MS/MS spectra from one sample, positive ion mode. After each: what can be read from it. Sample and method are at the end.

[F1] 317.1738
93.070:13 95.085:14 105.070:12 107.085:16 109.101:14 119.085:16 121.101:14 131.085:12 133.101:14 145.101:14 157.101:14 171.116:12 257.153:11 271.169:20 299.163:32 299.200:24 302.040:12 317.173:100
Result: The ion is C19H25O4+. Retention time: 9.2 min.
Assigned peaks: 317.173 C19H25O4+ precursor; 299.163 C19H23O3+ loss of H2O; 271.169 C18H23O2+ loss of CH2O2; 257.153 C17H21O2+ loss of C2H4O2; 171.116 C13H15+; 157.101 C12H13+; 131.085 C10H11+; 119.085 C9H11+; 109.101 C8H13+; 107.085 C8H11+; 105.070 C8H9+; 95.085 C7H11+; 93.070 C7H9+

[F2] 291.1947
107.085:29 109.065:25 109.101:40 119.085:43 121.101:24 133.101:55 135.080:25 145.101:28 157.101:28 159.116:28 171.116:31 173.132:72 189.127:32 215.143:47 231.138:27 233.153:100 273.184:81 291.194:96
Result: The ion is C18H27O3+. Retention time: 9.3 min.
Assigned peaks: 291.194 C18H27O3+ precursor; 273.184 C18H25O2+ loss of H2O; 233.153 C15H21O2+ loss of C3H6O; 231.138 C15H19O2+ loss of C3H8O; 215.143 C15H19O+ loss of C3H8O2; 189.127 C13H17O+; 173.132 C13H17+; 171.116 C13H15+; 159.116 C12H15+; 157.101 C12H13+; 135.080 C9H11O+; 119.085 C9H11+; 109.101 C8H13+; 109.065 C7H9O+; 107.085 C8H11+

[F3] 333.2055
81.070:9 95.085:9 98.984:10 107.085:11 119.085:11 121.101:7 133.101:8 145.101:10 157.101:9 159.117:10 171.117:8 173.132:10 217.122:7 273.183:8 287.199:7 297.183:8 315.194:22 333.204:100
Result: The ion is C20H29O4+. Retention time: 9.3 min.
Assigned peaks: 333.204 C20H29O4+ precursor; 315.194 C20H27O3+ loss of H2O; 297.183 C20H25O2+ loss of 2 H2O; 287.199 C19H27O2+ loss of CH2O2; 273.183 C18H25O2+ loss of C2H4O2; 217.122 C14H17O2+; 173.132 C13H17+; 171.117 C13H15+; 159.117 C12H15+; 157.101 C12H13+; 119.085 C9H11+; 107.085 C8H11+; 95.085 C7H11+; 81.070 C6H9+

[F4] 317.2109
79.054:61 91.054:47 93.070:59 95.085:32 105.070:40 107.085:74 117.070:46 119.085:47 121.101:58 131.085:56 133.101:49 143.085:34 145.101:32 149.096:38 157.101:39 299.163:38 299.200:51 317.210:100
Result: C20H29O3+; most likely C20H28O3 as [M+H]+. No structure assigned. Retention time: 9.4 min.
Possible structures for C20H28O3 [M+H]+ (probability): CCC=CC=COC=CC=CCC=CCC=CCCCC(=O)O (0.07); hydroxyretinoate, CC(C=CC1=C(C)C(O)CCC1(C)C)=CC=CC(C)=CC(=O)O (0.03); CC(C)c1ccc2c(c1)C(O)CC1C(C)(C(=O)O)CCCC21C (0.03); CCC=CCC=CC=CC=CC1OC(=O)CCCC=CCC1O (0.03); something else (0.84)
Assigned peaks: 317.210 C20H29O3+ precursor; 299.200 C20H27O2+ loss of H2O; 157.101 C12H13+; 149.096 C10H13O+; 143.085 C11H11+; 131.085 C10H11+; 119.085 C9H11+; 117.070 C9H9+; 107.085 C8H11+; 105.070 C8H9+; 95.085 C7H11+; 93.070 C7H9+; 91.054 C7H7+; 79.054 C6H7+

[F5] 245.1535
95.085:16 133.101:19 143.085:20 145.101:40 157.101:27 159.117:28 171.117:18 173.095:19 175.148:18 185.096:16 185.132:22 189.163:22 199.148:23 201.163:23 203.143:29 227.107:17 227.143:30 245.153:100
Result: The ion is C16H21O2+. Retention time: 9.4 min.
Assigned peaks: 245.153 C16H21O2+ precursor; 227.143 C16H19O+ loss of H2O; 203.143 C14H19O+ loss of C2H2O; 201.163 C15H21+ loss of CO2; 199.148 C15H19+ loss of CH2O2; 189.163 C14H21+ loss of C2O2; 185.132 C14H17+ loss of C2H4O2; 185.096 C13H13O+ loss of C3H8O; 175.148 C13H19+ loss of C3H2O2; 173.095 C12H13O+ loss of C4H8O; 171.117 C13H15+ loss of C3H6O2; 159.117 C12H15+ loss of C4H6O2; 157.101 C12H13+ loss of C4H8O2; 143.085 C11H11+; 95.085 C7H11+

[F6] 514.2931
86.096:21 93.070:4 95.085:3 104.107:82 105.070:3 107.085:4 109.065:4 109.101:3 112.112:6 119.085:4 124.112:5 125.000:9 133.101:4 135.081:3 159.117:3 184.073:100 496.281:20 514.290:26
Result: lysophosphatidylcholine; LPC 18:5; C26H44NO7P; [M+H]+. Double-bond position and branching are not determined. Retention time: 9.4 min.
Assigned peaks: 514.290 C26H45NO7P+ precursor; 496.281 C26H43NO6P+ loss of H2O; 184.073 C5H15NO4P+; 125.000 C2H6O4P+; 124.112 C8H14N+; 112.112 C7H14N+; 104.107 C5H14NO+; 93.070 C7H9+; 86.096 C5H12N+

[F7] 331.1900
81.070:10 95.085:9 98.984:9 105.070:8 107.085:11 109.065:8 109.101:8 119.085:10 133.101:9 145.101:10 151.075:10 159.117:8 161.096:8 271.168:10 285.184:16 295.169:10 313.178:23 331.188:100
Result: The ion is C20H27O4+. Retention time: 9.4 min.
Assigned peaks: 331.188 C20H27O4+ precursor; 313.178 C20H25O3+ loss of H2O; 295.169 C20H23O2+ loss of 2 H2O; 285.184 C19H25O2+ loss of CH2O2; 271.168 C18H23O2+ loss of C2H4O2; 161.096 C11H13O+; 159.117 C12H15+; 151.075 C9H11O2+; 119.085 C9H11+; 109.101 C8H13+; 109.065 C7H9O+; 107.085 C8H11+; 105.070 C8H9+; 95.085 C7H11+; 81.070 C6H9+

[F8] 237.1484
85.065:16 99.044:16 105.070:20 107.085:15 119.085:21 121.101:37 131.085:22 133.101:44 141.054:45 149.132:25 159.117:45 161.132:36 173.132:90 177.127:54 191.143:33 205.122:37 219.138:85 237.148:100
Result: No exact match. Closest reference: Damsin, C=C1C(=O)OC2C1CCC(C)C1CCC(=O)C12C ([M+H]+ 249.1485), shifted by -12.0000 (-C). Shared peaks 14, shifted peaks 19. So [M+H]+ of C14H20O3. The link is tentative. Retention time: 9.4 min.
Assigned peaks: 237.148 C14H21O3+ precursor; 219.138 C14H19O2+ loss of H2O; 191.143 C13H19O+ loss of CH2O2; 177.127 C12H17O+ loss of C2H4O2; 173.132 C13H17+ loss of CH2O2 + H2O; 161.132 C12H17+ loss of C2H4O3; 159.117 C12H15+ loss of C2H6O3; 149.132 C11H17+ loss of C3H4O3; 131.085 C10H11+; 119.085 C9H11+; 107.085 C8H11+; 105.070 C8H9+; 85.065 C5H9O+

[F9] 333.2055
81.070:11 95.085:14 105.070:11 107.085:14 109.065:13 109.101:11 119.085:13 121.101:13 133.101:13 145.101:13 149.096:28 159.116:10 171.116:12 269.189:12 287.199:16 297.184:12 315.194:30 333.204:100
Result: The ion is C20H29O4+. Retention time: 9.4 min.
Assigned peaks: 333.204 C20H29O4+ precursor; 315.194 C20H27O3+ loss of H2O; 297.184 C20H25O2+ loss of 2 H2O; 287.199 C19H27O2+ loss of CH2O2; 269.189 C19H25O+ loss of CH2O2 + H2O; 171.116 C13H15+; 159.116 C12H15+; 149.096 C10H13O+; 119.085 C9H11+; 109.101 C8H13+; 109.065 C7H9O+; 107.085 C8H11+; 105.070 C8H9+; 95.085 C7H11+; 81.070 C6H9+

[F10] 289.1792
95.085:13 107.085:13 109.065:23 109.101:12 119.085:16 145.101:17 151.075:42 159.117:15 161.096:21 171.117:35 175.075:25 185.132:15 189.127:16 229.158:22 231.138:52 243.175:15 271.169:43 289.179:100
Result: The ion is C18H25O3+. Class: Prenol lipids. Retention time: 9.5 min.
Possible structures for C18H24O3 [M+H]+ (probability): CC(=O)C=CC=C(C)C=CC1=C(C)C(=O)C(O)CC1(C)C (0.11); something else (0.89)
Assigned peaks: 289.179 C18H25O3+ precursor; 271.169 C18H23O2+ loss of H2O; 243.175 C17H23O+ loss of CH2O2; 231.138 C15H19O2+ loss of C3H6O; 229.158 C16H21O+ loss of C2H4O2; 189.127 C13H17O+; 185.132 C14H17+; 175.075 C11H11O2+; 171.117 C13H15+; 161.096 C11H13O+; 159.117 C12H15+; 151.075 C9H11O2+; 119.085 C9H11+; 109.101 C8H13+; 109.065 C7H9O+; 107.085 C8H11+; 95.085 C7H11+

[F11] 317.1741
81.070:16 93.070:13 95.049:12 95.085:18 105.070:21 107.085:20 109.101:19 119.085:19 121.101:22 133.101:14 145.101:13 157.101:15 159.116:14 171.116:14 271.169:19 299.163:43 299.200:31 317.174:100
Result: The ion is C19H25O4+. Retention time: 9.5 min.
Assigned peaks: 317.174 C19H25O4+ precursor; 299.163 C19H23O3+ loss of H2O; 271.169 C18H23O2+ loss of CH2O2; 171.116 C13H15+; 159.116 C12H15+; 157.101 C12H13+; 119.085 C9H11+; 109.101 C8H13+; 107.085 C8H11+; 105.070 C8H9+; 95.085 C7H11+; 95.049 C6H7O+; 93.070 C7H9+; 81.070 C6H9+

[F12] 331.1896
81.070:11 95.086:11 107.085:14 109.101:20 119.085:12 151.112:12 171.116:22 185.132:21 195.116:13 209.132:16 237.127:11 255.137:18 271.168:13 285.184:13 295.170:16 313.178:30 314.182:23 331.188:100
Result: The ion is C20H27O4+. Retention time: 9.5 min.
Assigned peaks: 331.188 C20H27O4+ precursor; 313.178 C20H25O3+ loss of H2O; 295.170 C20H23O2+ loss of 2 H2O; 285.184 C19H25O2+ loss of CH2O2; 271.168 C18H23O2+ loss of C2H4O2; 255.137 C17H19O2+ loss of C3H8O2; 237.127 C17H17O+ loss of C3H10O3; 209.132 C16H17+; 195.116 C15H15+; 185.132 C14H17+; 171.116 C13H15+; 151.112 C10H15O+; 119.085 C9H11+; 109.101 C8H13+; 107.085 C8H11+; 95.086 C7H11+; 81.070 C6H9+

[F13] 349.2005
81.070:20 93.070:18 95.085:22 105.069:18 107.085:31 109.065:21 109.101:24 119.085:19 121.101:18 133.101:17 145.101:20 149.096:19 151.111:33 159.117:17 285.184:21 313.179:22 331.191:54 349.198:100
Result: C20H29O5+; most likely C20H28O5 as [M+H]+. No structure assigned. Retention time: 9.5 min.
Assigned peaks: 349.198 C20H29O5+ precursor; 331.191 C20H27O4+ loss of H2O; 313.179 C20H25O3+ loss of 2 H2O; 285.184 C19H25O2+ loss of CH2O2 + H2O; 159.117 C12H15+; 151.111 C10H15O+; 149.096 C10H13O+; 119.085 C9H11+; 109.101 C8H13+; 109.065 C7H9O+; 107.085 C8H11+; 105.069 C8H9+; 95.085 C7H11+; 93.070 C7H9+; 81.070 C6H9+

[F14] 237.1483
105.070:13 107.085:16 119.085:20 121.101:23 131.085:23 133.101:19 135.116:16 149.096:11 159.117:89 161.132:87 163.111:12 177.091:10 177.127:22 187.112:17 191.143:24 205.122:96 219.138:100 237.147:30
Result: The ion is C14H21O3+. Retention time: 9.5 min.
Assigned peaks: 237.147 C14H21O3+ precursor; 219.138 C14H19O2+ loss of H2O; 205.122 C13H17O2+ loss of CH4O; 191.143 C13H19O+ loss of CH2O2; 187.112 C13H15O+ loss of CH6O2; 177.127 C12H17O+ loss of C2H4O2; 177.091 C11H13O2+ loss of C3H8O; 163.111 C11H15O+ loss of C3H6O2; 161.132 C12H17+ loss of C2H4O3; 159.117 C12H15+ loss of C2H6O3; 149.096 C10H13O+ loss of C4H8O2; 135.116 C10H15+; 131.085 C10H11+; 119.085 C9H11+; 107.085 C8H11+; 105.070 C8H9+

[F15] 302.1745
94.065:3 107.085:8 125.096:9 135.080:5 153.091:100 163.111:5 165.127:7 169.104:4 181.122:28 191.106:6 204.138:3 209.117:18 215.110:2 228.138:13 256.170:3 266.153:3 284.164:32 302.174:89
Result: The ion is C18H24NO3+. Retention time: 9.5 min.
Assigned peaks: 302.174 C18H24NO3+ precursor; 284.164 C18H22NO2+ loss of H2O; 228.138 C15H18NO+ loss of C3H6O2; 209.117 C12H17O3+ loss of C6H7N; 191.106 C12H15O2+; 181.122 C11H17O2+; 165.127 C11H17O+; 163.111 C11H15O+; 153.091 C9H13O2+; 135.080 C9H11O+; 125.096 C8H13O+; 107.085 C8H11+

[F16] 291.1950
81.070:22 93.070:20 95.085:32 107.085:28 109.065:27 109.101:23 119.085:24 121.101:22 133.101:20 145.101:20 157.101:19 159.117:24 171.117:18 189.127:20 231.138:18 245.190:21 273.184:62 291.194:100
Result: The ion is C18H27O3+. Retention time: 9.5 min.
Possible structures for C18H26O3 [M+H]+ (probability): 15,16-bisnor-13-oxo-8(17),11Elabdadien-19-oic acid, C=C1CCC2C(C)(C(=O)O)CCCC2(C)C1C=CC(C)=O (0.15); something else (0.85)
Assigned peaks: 291.194 C18H27O3+ precursor; 273.184 C18H25O2+ loss of H2O; 245.190 C17H25O+ loss of CH2O2; 231.138 C15H19O2+ loss of C3H8O; 189.127 C13H17O+; 171.117 C13H15+; 159.117 C12H15+; 157.101 C12H13+; 119.085 C9H11+; 109.101 C8H13+; 109.065 C7H9O+; 107.085 C8H11+; 95.085 C7H11+; 93.070 C7H9+; 81.070 C6H9+

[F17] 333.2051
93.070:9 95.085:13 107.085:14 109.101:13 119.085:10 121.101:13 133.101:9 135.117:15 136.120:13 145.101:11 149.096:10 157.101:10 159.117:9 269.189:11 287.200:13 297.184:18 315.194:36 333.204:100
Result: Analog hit: 12,15-dihydroxy-7-methyl-8-oxabicyclo[11.3.0]hexadeca-2,10-dien-9-one | CC1CCCC=CC2CC(O)CC2C(O)C=CC(=O)O1 | [M+H-H2O]+ | delta +70.0419 | +C4H6O. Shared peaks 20, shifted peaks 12. Ion formula C20H29O4+. The scaffold is a hypothesis. Retention time: 9.6 min.
Assigned peaks: 333.204 C20H29O4+ precursor; 315.194 C20H27O3+ loss of H2O; 297.184 C20H25O2+ loss of 2 H2O; 287.200 C19H27O2+ loss of CH2O2; 269.189 C19H25O+ loss of CH2O2 + H2O; 159.117 C12H15+; 157.101 C12H13+; 149.096 C10H13O+; 135.117 C10H15+; 119.085 C9H11+; 109.101 C8H13+; 107.085 C8H11+; 95.085 C7H11+; 93.070 C7H9+

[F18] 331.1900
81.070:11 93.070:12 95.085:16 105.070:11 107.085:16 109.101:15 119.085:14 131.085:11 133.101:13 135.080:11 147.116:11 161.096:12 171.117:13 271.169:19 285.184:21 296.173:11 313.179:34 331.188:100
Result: The ion is C20H27O4+. Retention time: 9.6 min.
Assigned peaks: 331.188 C20H27O4+ precursor; 313.179 C20H25O3+ loss of H2O; 285.184 C19H25O2+ loss of CH2O2; 271.169 C18H23O2+ loss of C2H4O2; 171.117 C13H15+; 161.096 C11H13O+; 147.116 C11H15+; 135.080 C9H11O+; 131.085 C10H11+; 119.085 C9H11+; 109.101 C8H13+; 107.085 C8H11+; 105.070 C8H9+; 95.085 C7H11+; 93.070 C7H9+; 81.070 C6H9+

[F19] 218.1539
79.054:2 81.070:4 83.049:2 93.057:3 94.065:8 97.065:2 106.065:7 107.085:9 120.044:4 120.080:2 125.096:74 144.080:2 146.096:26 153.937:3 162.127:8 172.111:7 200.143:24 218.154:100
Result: The ion is C14H20NO+. Retention time: 9.7 min.
Assigned peaks: 218.154 C14H20NO+ precursor; 200.143 C14H18N+ loss of H2O; 172.111 C12H14N+ loss of C2H6O; 162.127 C11H16N+ loss of C3H4O; 146.096 C10H12N+ loss of C4H8O; 125.096 C8H13O+ loss of C6H7N; 120.044 C7H6NO+ loss of C7H14; 107.085 C8H11+; 106.065 C7H8N+; 94.065 C6H8N+; 81.070 C6H9+

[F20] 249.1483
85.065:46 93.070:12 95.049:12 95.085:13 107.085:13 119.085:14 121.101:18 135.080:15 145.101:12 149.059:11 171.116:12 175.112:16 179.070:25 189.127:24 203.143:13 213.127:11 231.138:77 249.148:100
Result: The ion is C15H21O3+. Retention time: 9.7 min.
Assigned peaks: 249.148 C15H21O3+ precursor; 231.138 C15H19O2+ loss of H2O; 213.127 C15H17O+ loss of 2 H2O; 203.143 C14H19O+ loss of CH2O2; 189.127 C13H17O+ loss of C2H4O2; 179.070 C10H11O3+ loss of C5H10; 175.112 C12H15O+ loss of C3H6O2; 171.116 C13H15+ loss of C2H6O3; 149.059 C9H9O2+; 135.080 C9H11O+; 119.085 C9H11+; 107.085 C8H11+; 95.085 C7H11+; 95.049 C6H7O+; 93.070 C7H9+; 85.065 C5H9O+

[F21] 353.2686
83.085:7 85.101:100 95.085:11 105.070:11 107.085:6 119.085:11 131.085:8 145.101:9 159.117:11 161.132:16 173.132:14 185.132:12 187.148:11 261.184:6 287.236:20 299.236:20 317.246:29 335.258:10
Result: C21H37O4+; most likely C21H36O4 as [M+H]+. No structure assigned. Retention time: 9.7 min.
Assigned peaks: 335.258 C21H35O3+ loss of H2O; 317.246 C21H33O2+ loss of 2 H2O; 299.236 C21H31O+ loss of 3 H2O; 287.236 C20H31O+ loss of CH6O3; 187.148 C14H19+; 185.132 C14H17+; 173.132 C13H17+; 161.132 C12H17+; 159.117 C12H15+; 131.085 C10H11+; 119.085 C9H11+; 107.085 C8H11+; 105.070 C8H9+; 95.085 C7H11+; 85.101 C6H13+; 83.085 C6H11+

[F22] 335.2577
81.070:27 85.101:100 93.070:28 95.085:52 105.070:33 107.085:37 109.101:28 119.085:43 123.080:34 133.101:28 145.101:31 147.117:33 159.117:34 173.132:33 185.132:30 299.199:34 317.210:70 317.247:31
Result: The ion is C21H35O3+. Retention time: 9.7 min.
Assigned peaks: 317.247 C21H33O2+ loss of H2O; 173.132 C13H17+; 159.117 C12H15+; 147.117 C11H15+; 123.080 C8H11O+; 119.085 C9H11+; 109.101 C8H13+; 107.085 C8H11+; 105.070 C8H9+; 95.085 C7H11+; 93.070 C7H9+; 85.101 C6H13+; 81.070 C6H9+

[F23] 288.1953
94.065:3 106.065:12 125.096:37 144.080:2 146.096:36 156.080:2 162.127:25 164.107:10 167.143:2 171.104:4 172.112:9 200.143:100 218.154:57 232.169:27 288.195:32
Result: The ion is C18H26NO2+. Retention time: 9.7 min.
Assigned peaks: 288.195 C18H26NO2+ precursor; 232.169 C15H22NO+ loss of C3H4O; 218.154 C14H20NO+ loss of C4H6O; 200.143 C14H18N+ loss of C4H8O2; 172.112 C12H14N+; 164.107 C10H14NO+; 162.127 C11H16N+; 146.096 C10H12N+; 125.096 C8H13O+; 106.065 C7H8N+

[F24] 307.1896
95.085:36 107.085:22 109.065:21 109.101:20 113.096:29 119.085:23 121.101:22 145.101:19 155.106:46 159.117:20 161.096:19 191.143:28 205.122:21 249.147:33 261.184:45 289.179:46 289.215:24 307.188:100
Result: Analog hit: Dihydroartemisinin | CC1CCC2C(C)C(O)OC3OC4(C)CCC1C32OO4 | [M+H-2H2O]+ | delta +58.0419 | +C3H6O. (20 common, 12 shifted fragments) That gives C18H27O4+. The link is tentative. Retention time: 9.8 min.
Assigned peaks: 307.188 C18H27O4+ precursor; 289.179 C18H25O3+ loss of H2O; 261.184 C17H25O2+ loss of CH2O2; 249.147 C15H21O3+ loss of C3H6O; 205.122 C13H17O2+; 191.143 C13H19O+; 161.096 C11H13O+; 155.106 C9H15O2+; 119.085 C9H11+; 113.096 C7H13O+; 109.065 C7H9O+; 107.085 C8H11+; 95.085 C7H11+

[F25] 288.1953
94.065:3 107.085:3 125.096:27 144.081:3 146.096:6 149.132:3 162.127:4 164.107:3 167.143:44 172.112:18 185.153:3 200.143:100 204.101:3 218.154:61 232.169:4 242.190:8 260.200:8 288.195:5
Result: The ion is C18H26NO2+. Retention time: 9.9 min.
Assigned peaks: 288.195 C18H26NO2+ precursor; 260.200 C17H26NO+ loss of CO; 242.190 C17H24N+ loss of CH2O2; 218.154 C14H20NO+ loss of C4H6O; 200.143 C14H18N+ loss of C4H8O2; 172.112 C12H14N+; 167.143 C11H19O+; 146.096 C10H12N+; 125.096 C8H13O+

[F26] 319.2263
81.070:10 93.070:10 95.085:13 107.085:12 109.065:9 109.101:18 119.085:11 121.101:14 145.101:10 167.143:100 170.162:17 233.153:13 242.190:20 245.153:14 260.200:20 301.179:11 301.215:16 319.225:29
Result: The ion is C20H31O3+. Retention time: 9.9 min.
Assigned peaks: 319.225 C20H31O3+ precursor; 301.215 C20H29O2+ loss of H2O; 245.153 C16H21O2+ loss of C4H10O; 233.153 C15H21O2+ loss of C5H10O; 167.143 C11H19O+; 119.085 C9H11+; 109.101 C8H13+; 109.065 C7H9O+; 107.085 C8H11+; 95.085 C7H11+; 93.070 C7H9+; 81.070 C6H9+

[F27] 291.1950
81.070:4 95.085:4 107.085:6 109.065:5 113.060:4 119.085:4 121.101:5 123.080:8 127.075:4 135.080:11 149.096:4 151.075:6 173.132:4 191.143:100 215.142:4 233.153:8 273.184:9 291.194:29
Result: The ion is C18H27O3+. Retention time: 9.9 min.
Assigned peaks: 291.194 C18H27O3+ precursor; 273.184 C18H25O2+ loss of H2O; 233.153 C15H21O2+ loss of C3H6O; 191.143 C13H19O+; 151.075 C9H11O2+; 135.080 C9H11O+; 123.080 C8H11O+; 119.085 C9H11+; 109.065 C7H9O+; 107.085 C8H11+; 95.085 C7H11+

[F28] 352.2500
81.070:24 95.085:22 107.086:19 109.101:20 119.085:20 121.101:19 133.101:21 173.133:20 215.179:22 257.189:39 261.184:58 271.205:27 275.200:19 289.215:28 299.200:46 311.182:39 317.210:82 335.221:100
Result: C20H34NO4+; most likely C20H30O4 as [M+NH4]+. No structure assigned. Retention time: 9.9 min.
Assigned peaks: 335.221 C20H31O4+ loss of NH3; 317.210 C20H29O3+ loss of H2O + NH3; 299.200 C20H27O2+ loss of 2 H2O + NH3; 289.215 C19H29O2+ loss of CH5NO2; 275.200 C18H27O2+ loss of C2H7NO2; 271.205 C19H27O+ loss of CH7NO3; 261.184 C17H25O2+ loss of C3H9NO2; 257.189 C18H25O+ loss of C2H9NO3; 215.179 C16H23+; 173.133 C13H17+; 119.085 C9H11+; 109.101 C8H13+; 107.086 C8H11+; 95.085 C7H11+; 81.070 C6H9+

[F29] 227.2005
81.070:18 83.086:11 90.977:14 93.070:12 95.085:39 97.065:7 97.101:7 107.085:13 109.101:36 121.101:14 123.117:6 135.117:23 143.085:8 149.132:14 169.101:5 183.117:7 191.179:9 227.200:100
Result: C14H27O2+; most likely C14H26O2 as [M+H]+. No structure assigned. Retention time: 9.9 min.
Possible structures for C14H26O2 [M+H]+ (probability): 14-hydroxytetradec-9-en-2-one, CC(=O)CCCCCCC=CCCCCO (0.12); something else (0.88)
Assigned peaks: 227.200 C14H27O2+ precursor; 191.179 C14H23+ loss of 2 H2O; 149.132 C11H17+ loss of C3H10O2; 123.117 C9H15+; 109.101 C8H13+; 107.085 C8H11+; 97.101 C7H13+; 97.065 C6H9O+; 95.085 C7H11+; 93.070 C7H9+; 83.086 C6H11+; 81.070 C6H9+
